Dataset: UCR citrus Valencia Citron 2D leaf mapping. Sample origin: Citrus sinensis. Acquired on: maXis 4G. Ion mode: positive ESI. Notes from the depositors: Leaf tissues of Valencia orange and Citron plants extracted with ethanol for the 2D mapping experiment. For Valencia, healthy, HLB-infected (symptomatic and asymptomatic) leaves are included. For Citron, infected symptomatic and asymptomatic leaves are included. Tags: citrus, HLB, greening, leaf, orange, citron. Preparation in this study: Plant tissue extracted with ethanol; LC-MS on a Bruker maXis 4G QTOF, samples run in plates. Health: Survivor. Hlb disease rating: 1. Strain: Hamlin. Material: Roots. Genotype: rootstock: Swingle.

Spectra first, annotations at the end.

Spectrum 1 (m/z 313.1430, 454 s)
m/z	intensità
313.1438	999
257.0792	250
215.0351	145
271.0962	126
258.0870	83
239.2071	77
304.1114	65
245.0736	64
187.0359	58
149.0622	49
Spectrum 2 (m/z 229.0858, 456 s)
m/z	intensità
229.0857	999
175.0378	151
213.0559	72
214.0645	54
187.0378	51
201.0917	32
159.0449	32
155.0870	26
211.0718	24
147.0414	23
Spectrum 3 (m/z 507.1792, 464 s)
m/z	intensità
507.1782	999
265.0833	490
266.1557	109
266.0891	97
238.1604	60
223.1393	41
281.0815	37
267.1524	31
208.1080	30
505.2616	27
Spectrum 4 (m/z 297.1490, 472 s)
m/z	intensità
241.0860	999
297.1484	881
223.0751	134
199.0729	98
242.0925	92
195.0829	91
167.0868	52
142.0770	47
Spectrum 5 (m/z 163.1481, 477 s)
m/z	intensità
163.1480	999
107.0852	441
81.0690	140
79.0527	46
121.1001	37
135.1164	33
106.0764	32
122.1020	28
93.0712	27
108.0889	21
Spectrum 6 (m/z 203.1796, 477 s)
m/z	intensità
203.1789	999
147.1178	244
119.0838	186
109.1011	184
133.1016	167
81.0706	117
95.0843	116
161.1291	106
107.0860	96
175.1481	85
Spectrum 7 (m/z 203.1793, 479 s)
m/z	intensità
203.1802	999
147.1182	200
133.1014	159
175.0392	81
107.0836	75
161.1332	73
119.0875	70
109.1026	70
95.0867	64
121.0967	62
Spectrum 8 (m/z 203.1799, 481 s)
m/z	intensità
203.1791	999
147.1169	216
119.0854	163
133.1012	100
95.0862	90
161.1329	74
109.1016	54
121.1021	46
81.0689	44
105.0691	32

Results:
1 (313.1430): Likely formula C19H20O4 ([M+H]+, ion C19H21O4+).
Assigned peaks: 313.1438 = precursor | 271.0962 = C16H15O4+ (C3H6 lost) | 257.0792 = C15H13O4+ (C4H8 lost) | 215.0351 = C12H7O4+ (C7H14 lost)
Ranked candidates for C19H20O4 [M+H]+: C=CC(C)(C)c1c2c(c(O)c3ccc(=O)oc13)C=CC(C)(C)O2: 30% | honyudisin, CC(C)=CCc1c2c(c3oc(=O)ccc3c1O)C=CC(C)(C)O2: 4% | none of these: 66%
2 (229.0858): Ion formula C14H13O3+; adduct and structure open.
Assigned peaks: 229.0857 = precursor | 213.0559 = C13H9O3+ (CH4 lost) | 201.0917 = C13H13O2+ (CO lost) | 187.0378 = C11H7O3+ (C3H6 lost) | 175.0378 = C10H7O3+ (C4H6 lost) | 159.0449 = C10H7O2+ (C4H6O lost) | 155.0870 = C12H11+ (C2H2O3 lost)
3 (507.1792): Ion formula C30H28NaO6+; adduct and structure open. Likely class: Coumarins and derivatives. This ion alone may not settle the call.
Assigned peaks: 507.1782 = precursor | 281.0815 = C17H13O4+ | 265.0833 = C15H14NaO3+
4 (297.1490): Ion formula C19H21O3+; adduct and structure open. Estimated probability 1.00.
Assigned peaks: 297.1484 = precursor | 241.0860 = C15H13O3+ (C4H8 lost) | 223.0751 = C15H11O2+ (C4H10O lost) | 167.0868 = C13H11+ (C6H10O3 lost)
Ranked candidates for C19H20O3 [M+H]+: CC(C)=CCc1c2c(cc3ccc(=O)oc13)C=CC(C)(C)O2: 34% | CC(C)=CCc1cc2cc3c(cc2oc1=O)OC(C)(C)C=C3: 10% | none of these: 56%
5 (163.1481): Ion formula C12H19+; adduct and structure open. Estimated probability 1.00.
Assigned peaks: 163.1480 = precursor | 135.1164 = C10H15+ (C2H4 lost) | 121.1001 = C9H13+ (C3H6 lost) | 107.0852 = C8H11+ (C4H8 lost) | 93.0712 = C7H9+ (C5H10 lost) | 81.0690 = C6H9+ (C6H10 lost)
6 (203.1796): Ion formula C15H23+; adduct and structure open. Estimated probability 1.00.
Assigned peaks: 203.1789 = precursor | 175.1481 = C13H19+ (C2H4 lost) | 147.1178 = C11H15+ (C4H8 lost) | 133.1016 = C10H13+ (C5H10 lost) | 109.1011 = C8H13+ (C7H10 lost) | 107.0860 = C8H11+ (C7H12 lost) | 95.0843 = C7H11+ (C8H12 lost) | 81.0706 = C6H9+ (C9H14 lost)
7 (203.1793): Ion formula C15H23+; adduct and structure open.
Assigned peaks: 203.1802 = precursor | 161.1332 = C12H17+ (C3H6 lost) | 147.1182 = C11H15+ (C4H8 lost) | 133.1014 = C10H13+ (C5H10 lost) | 109.1026 = C8H13+ (C7H10 lost) | 95.0867 = C7H11+ (C8H12 lost)
8 (203.1799): Ion formula C15H23+; adduct and structure open.
Assigned peaks: 203.1791 = precursor | 161.1329 = C12H17+ (C3H6 lost) | 147.1169 = C11H15+ (C4H8 lost) | 133.1012 = C10H13+ (C5H10 lost) | 121.1021 = C9H13+ (C6H10 lost) | 119.0854 = C9H11+ (C6H12 lost) | 109.1016 = C8H13+ (C7H10 lost) | 105.0691 = C8H9+ (C7H14 lost) | 95.0862 = C7H11+ (C8H12 lost) | 81.0689 = C6H9+ (C9H14 lost)
